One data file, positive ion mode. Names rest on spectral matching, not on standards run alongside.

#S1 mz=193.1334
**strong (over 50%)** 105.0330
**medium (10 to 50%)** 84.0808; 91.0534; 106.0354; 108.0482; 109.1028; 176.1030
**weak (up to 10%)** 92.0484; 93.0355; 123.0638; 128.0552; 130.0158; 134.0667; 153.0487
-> Ion C11H17N2O+, likely [M+H]+ of C11H16N2O; structure open. Likely class: Benzene and substituted derivatives. RT 93 s.
Peak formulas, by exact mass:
84.0808 = C5H10N+
91.0534 = C7H7+
92.0484 = C6H6N+
105.0330 = C7H5O+ loss of C4H12N2

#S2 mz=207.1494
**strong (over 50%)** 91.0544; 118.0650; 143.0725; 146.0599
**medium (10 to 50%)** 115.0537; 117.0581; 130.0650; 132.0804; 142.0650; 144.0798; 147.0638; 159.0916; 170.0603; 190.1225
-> Ion C12H19N2O+, likely [M+H]+ of C12H18N2O; structure open. RT 98 s.
Peak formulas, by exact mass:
91.0544 = C7H7+
115.0537 = C9H7+ loss of C3H12N2O
118.0650 = C8H8N+ loss of C4H11NO
130.0650 = C9H8N+ loss of C3H11NO
132.0804 = C9H10N+ loss of C3H9NO
144.0798 = C10H10N+ loss of C2H9NO
159.0916 = C10H11N2+ loss of C2H8O
190.1225 = C12H16NO+ loss of NH3

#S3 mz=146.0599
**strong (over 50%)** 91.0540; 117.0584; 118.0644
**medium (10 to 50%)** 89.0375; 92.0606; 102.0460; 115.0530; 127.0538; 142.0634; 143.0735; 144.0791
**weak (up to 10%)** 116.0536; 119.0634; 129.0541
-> Ion formula C9H8NO+; adduct and structure open. May be an in-source fragment. RT 101 s.
Peak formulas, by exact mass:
89.0375 = C7H5+ loss of C2H3NO
91.0540 = C7H7+ loss of C2HNO
118.0644 = C8H8N+ loss of CO

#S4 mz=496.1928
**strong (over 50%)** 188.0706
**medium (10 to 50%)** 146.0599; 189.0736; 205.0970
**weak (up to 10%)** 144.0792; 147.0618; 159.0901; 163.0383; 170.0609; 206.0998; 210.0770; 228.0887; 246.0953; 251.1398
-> Ion formula C22H30N3O10+; adduct and structure open. Likely class: Carboxylic acids and derivatives. RT 109 s.
Peak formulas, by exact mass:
146.0599 = C9H8NO+
163.0383 = C9H7O3+
188.0706 = C11H10NO2+
205.0970 = C11H13N2O2+

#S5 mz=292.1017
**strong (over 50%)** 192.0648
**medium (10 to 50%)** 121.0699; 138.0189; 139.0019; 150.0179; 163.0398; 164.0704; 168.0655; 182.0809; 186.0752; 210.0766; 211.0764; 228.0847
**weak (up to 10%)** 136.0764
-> Ion C11H18NO8+, likely [M+H]+ of C11H17NO8; structure open. Likely class: Carboxylic acids and derivatives. RT 112 s.
Peak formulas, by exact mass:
136.0764 = C8H10NO+
138.0189 = C6H4NO3+
150.0179 = C7H4NO3+
163.0398 = C9H7O3+
164.0704 = C9H10NO2+
168.0655 = C8H10NO3+
182.0809 = C9H12NO3+
186.0752 = C8H12NO4+
192.0648 = C10H10NO3+
210.0766 = C10H12NO4+ loss of CH6O4
228.0847 = C10H14NO5+ loss of CH2O2 + H2O
Possible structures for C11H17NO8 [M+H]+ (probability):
CC(C)C(NC(=O)CC(O)(CC(=O)O)C(=O)O)C(=O)O (in silico), p=10%
CC(C)C(NC(=O)C(O)(CC(=O)O)CC(=O)O)C(=O)O (in silico), p=8%
other, p=82%

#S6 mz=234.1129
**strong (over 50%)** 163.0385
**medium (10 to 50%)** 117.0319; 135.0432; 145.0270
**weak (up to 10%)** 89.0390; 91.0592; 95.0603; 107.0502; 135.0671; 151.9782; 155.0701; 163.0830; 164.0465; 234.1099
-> Ion formula C13H16NO3+; adduct and structure open. Likely class: Cinnamic acids and derivatives. RT 115 s.
Peak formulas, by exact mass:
89.0390 = C7H5+
107.0502 = C7H7O+
135.0432 = C8H7O2+ loss of C5H9NO
145.0270 = C9H5O2+ loss of C4H11NO
155.0701 = C8H11O3+ loss of C5H5N
163.0385 = C9H7O3+ loss of C4H9N
234.1099 = C13H16NO3+ (precursor)

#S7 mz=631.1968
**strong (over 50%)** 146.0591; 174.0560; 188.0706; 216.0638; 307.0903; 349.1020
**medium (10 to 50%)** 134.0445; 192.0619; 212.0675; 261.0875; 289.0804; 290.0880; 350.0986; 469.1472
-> Ion C26H35N2O16+, likely [M+H]+ of C26H34N2O16; structure open. RT 136 s.
Peak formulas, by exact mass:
134.0445 = C4H8NO4+
146.0591 = C9H8NO+
174.0560 = C10H8NO2+
188.0706 = C11H10NO2+
216.0638 = C12H10NO3+
261.0875 = C13H13N2O4+
289.0804 = C14H13N2O5+
290.0880 = C11H16NO8+
307.0903 = C14H15N2O6+
349.1020 = C16H17N2O7+
Possible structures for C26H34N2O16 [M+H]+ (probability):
O=C(O)CC(NC(=O)CC1C(=O)N(C2OC(CO)C(OC3OC(CO)C(O)C(O)C3O)C(O)C2O)c2ccccc21)C(=O)O, p=10%
O=C(O)CC(NC(=O)Cc1cn(C2OC(CO)C(O)C(O)C2OC2OC(CO)C(O)C(O)C2O)c2cccc(O)c12)C(=O)O (in silico), p=3%
other, p=87%

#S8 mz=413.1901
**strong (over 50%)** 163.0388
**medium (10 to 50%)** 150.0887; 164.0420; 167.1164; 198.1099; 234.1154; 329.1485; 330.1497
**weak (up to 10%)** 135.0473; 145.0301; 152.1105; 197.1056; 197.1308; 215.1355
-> Ion C19H29N2O8+, likely [M+H]+ of C19H28N2O8; structure open. Likely class: Cinnamic acids and derivatives. RT 138 s.
Peak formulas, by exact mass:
163.0388 = C9H7O3+
167.1164 = C9H15N2O+
197.1056 = C13H13N2+
197.1308 = C15H17+
329.1485 = C18H21N2O4+ loss of CH8O4
Possible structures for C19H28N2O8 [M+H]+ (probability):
O=C(C=Cc1ccc(O)c(O)c1)NCCCCNCC(=O)C(O)C(O)C(O)CO (in silico), p=18%
other, p=82%

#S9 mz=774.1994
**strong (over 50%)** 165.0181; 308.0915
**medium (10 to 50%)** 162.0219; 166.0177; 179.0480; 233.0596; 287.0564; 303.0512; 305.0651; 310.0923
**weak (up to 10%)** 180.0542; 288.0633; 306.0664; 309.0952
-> Ion C31H40N3O18S+, likely [M+H]+ of C31H39N3O18S; structure open. Likely class: Carboxylic acids and derivatives. RT 160 s.
Peak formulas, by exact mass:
162.0219 = C5H8NO3S+
165.0181 = C8H5O4+
166.0177 = C4H8NO4S+
310.0923 = C14H16NO7+

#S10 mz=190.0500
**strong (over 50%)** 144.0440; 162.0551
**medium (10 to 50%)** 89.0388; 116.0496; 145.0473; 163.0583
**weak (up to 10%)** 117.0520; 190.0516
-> C10H7NO3, [M+H]+: Kynurenic acid or an isomer (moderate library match). O=C(O)c1cc(=O)c2ccccc2[nH]1 Ambiguous: 1-oxo-1,2-dihydroisoquinoline-3-carboxylic acid (O=C(O)c1cc2ccccc2c(=O)[nH]1) fits too. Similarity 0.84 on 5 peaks. RT 201 s.
Peak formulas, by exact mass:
89.0388 = C7H5+
116.0496 = C8H6N+ loss of C2H2O3
144.0440 = C9H6NO+ loss of CH2O2
162.0551 = C9H8NO2+ loss of CO
190.0516 = C10H8NO3+ (precursor)

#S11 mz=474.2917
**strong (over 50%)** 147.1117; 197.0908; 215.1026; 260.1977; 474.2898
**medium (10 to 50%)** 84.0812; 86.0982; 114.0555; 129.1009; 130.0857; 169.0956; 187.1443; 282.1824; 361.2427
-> Ion C21H40N5O7+, likely [M+H]+ of C21H39N5O7; structure open. Likely class: Carboxylic acids and derivatives. RT 208 s.
Peak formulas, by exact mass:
84.0812 = C5H10N+
114.0555 = C5H8NO2+
130.0857 = C6H12NO2+
147.1117 = C6H15N2O2+
187.1443 = C9H19N2O2+
215.1026 = C9H15N2O4+
260.1977 = C12H26N3O3+
361.2427 = C16H33N4O5+
474.2898 = C21H40N5O7+ (precursor)
Possible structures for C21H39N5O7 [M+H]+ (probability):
CC(=O)NC(C)C(=O)NC(C(=O)NC(CC(C)C)C(=O)NC(CCCCN)C(=O)O)C(C)O (in silico), p=13%
other, p=87%

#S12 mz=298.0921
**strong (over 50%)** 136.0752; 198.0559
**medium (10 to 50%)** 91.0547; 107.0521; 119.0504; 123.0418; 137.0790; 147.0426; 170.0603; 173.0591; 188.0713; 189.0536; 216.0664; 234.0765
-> Ion C13H16NO7+, likely [M+H]+ of C13H15NO7; structure open. Likely class: Carboxylic acids and derivatives. RT 211 s.
Peak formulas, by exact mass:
91.0547 = C7H7+
136.0752 = C8H10NO+
147.0426 = C9H7O2+
170.0603 = C11H8NO+
173.0591 = C11H9O2+
188.0713 = C11H10NO2+
189.0536 = C11H9O3+
198.0559 = C12H8NO2+
216.0664 = C12H10NO3+ loss of CH6O4
234.0765 = C12H12NO4+ loss of CH2O2 + H2O
Possible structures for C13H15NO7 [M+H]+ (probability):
O=C(O)CC(O)C(=O)NC(Cc1ccc(O)cc1)C(=O)O, p=45%
O=C(CC(O)C(=O)O)NC(Cc1ccc(O)cc1)C(=O)O (in silico), p=6%
other, p=49%

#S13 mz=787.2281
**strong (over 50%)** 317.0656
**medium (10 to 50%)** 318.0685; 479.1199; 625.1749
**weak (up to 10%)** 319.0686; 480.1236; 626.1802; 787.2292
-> Ion formula C34H43O21+; adduct and structure open. Likely class: Flavonoids. RT 212 s.
Peak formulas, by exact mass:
317.0656 = C16H13O7+
625.1749 = C28H33O16+
787.2292 = C34H43O21+ (precursor)
Possible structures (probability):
COc1cc(-c2oc3cc(OC4OC(COC5OC(C)C(O)C(O)C5O)C(O)C(O)C4O)cc(O)c3c(=O)c2OC2OC(CO)C(O)C(O)C2O)ccc1O as [M+H]+, p=12%
COc1cc(-c2oc3cc(OC4OC(CO)C(O)C(O)C4O)cc(O)c3c(=O)c2OC2OC(COC3OC(C)C(O)C(O)C3O)C(O)C(O)C2O)ccc1O as [M+H]+, p=8%
COc1ccc(-c2oc3cc(OC4OC(CO)C(O)C(O)C4O)cc(O)c3c(=O)c2OC2OC(COC3OC(C)C(O)C(O)C3O)C(O)C(O)C2O)cc1O as [M+H]+, p=7%
COc1cc(-c2[o+]c3cc(O)cc(OC4OC(CO)C(O)C(O)C4O)c3cc2OC2OC(COC3OC(C)C(O)C(O)C3O)C(O)C(O)C2O)cc(O)c1O as [M]+, p=7%
other, p=66%

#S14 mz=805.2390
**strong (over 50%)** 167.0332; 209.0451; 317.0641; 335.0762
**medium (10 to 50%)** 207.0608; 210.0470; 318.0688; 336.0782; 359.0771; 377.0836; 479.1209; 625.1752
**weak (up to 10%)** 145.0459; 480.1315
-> Ion C34H45O22+, likely [M+H]+ of C34H44O22; structure open. RT 216 s.
Peak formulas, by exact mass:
167.0332 = C8H7O4+
209.0451 = C10H9O5+
317.0641 = C16H13O7+
335.0762 = C16H15O8+
359.0771 = C18H15O8+
625.1752 = C28H33O16+

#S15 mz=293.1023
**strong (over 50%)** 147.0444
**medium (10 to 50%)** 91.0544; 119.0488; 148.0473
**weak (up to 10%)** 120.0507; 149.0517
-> Ion formula C15H17O6+; adduct and structure open. May be an in-source fragment. RT 218 s.
Peak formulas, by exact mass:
91.0544 = C7H7+
119.0488 = C8H7O+
147.0444 = C9H7O2+

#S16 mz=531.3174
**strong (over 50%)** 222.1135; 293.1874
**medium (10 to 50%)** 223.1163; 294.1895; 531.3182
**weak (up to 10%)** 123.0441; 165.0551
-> Ion formula C28H43N4O6+; adduct and structure open. Likely class: Phenols. RT 221 s.
Peak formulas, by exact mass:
165.0551 = C9H9O3+
222.1135 = C12H16NO3+
531.3182 = C28H43N4O6+ (precursor)

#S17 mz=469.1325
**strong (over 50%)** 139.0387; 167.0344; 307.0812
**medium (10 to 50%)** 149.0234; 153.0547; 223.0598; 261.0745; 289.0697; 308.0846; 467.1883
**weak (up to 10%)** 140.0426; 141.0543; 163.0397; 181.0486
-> Ion C21H25O12+, likely [M+H]+ of C21H24O12; structure open. RT 226 s.
Peak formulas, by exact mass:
139.0387 = C7H7O3+
141.0543 = C7H9O3+
149.0234 = C8H5O3+
153.0547 = C8H9O3+
163.0397 = C9H7O3+
167.0344 = C8H7O4+
181.0486 = C9H9O4+
223.0598 = C11H11O5+
261.0745 = C14H13O5+
289.0697 = C15H13O6+
307.0812 = C15H15O7+

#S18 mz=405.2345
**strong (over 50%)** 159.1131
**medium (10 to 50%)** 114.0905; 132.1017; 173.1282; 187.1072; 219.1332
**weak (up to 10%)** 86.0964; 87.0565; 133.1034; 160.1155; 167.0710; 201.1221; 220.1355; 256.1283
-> Ion C17H33N4O7+, likely [M+H]+ of C17H32N4O7; structure open. Likely class: Polypeptides. RT 249 s.
Peak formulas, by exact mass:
86.0964 = C5H12N+
114.0905 = C6H12NO+
132.1017 = C6H14NO2+
159.1131 = C7H15N2O2+
167.0710 = C9H11O3+
173.1282 = C8H17N2O2+
187.1072 = C8H15N2O3+
201.1221 = C9H17N2O3+
219.1332 = C9H19N2O4+
Possible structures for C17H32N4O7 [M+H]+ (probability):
CC(C)CC(NC(=O)C(CO)NC(=O)C(NC(=O)C(N)CO)C(C)C)C(=O)O (in silico), p=16%
CCC(C)C(NC(=O)C(CO)NC(=O)C(NC(=O)C(N)CO)C(C)C)C(=O)O (in silico), p=6%
other, p=78%

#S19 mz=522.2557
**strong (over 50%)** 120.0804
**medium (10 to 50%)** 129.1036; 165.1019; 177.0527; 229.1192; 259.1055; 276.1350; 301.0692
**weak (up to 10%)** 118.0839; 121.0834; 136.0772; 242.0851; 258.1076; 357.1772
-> Ion C24H36N5O8+, likely [M+H]+ of C24H35N5O8; structure open. RT 249 s.
Peak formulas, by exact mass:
120.0804 = C8H10N+
165.1019 = C9H13N2O+
229.1192 = C10H17N2O4+
258.1076 = C10H16N3O5+
276.1350 = C14H18N3O3+
301.0692 = C16H13O6+
357.1772 = C15H25N4O6+
Possible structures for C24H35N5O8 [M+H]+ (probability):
CC(C)C(NC(=O)C(CCC(=O)O)NC(=O)C(CCC(N)=O)NC(=O)C(N)Cc1ccccc1)C(=O)O (in silico), p=21%
other, p=79%

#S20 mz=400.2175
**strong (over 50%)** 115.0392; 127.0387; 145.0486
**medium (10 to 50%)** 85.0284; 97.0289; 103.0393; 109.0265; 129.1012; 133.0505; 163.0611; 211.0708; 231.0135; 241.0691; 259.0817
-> Ion C16H34NO10+, likely [M+NH4]+ of C16H30O10; structure open. Likely class: Fatty Acyls. RT 255 s.
Peak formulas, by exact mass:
85.0284 = C4H5O2+
97.0289 = C5H5O2+
103.0393 = C4H7O3+
115.0392 = C5H7O3+
127.0387 = C6H7O3+
133.0505 = C5H9O4+
145.0486 = C6H9O4+
163.0611 = C6H11O5+
Possible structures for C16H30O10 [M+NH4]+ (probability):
CC(C)CCOC1OC(COC2OCC(O)C(O)C2O)C(O)C(O)C1O, p=13%
CCCCCOC1OC(COC2OCC(O)C(O)C2O)C(O)C(O)C1O (in silico), p=7%
other, p=80%

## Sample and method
Source: Solanum tuberosum
Acquired on: maXis Impact
Method: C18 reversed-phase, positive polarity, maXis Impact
Strain: Purple Majesty
Treatment: Microwaved
Flesh color: Purple
Material: potato tuber
Data set: Potato Metabolites - C18-LC-MS/MS - Positive Polarity
Repository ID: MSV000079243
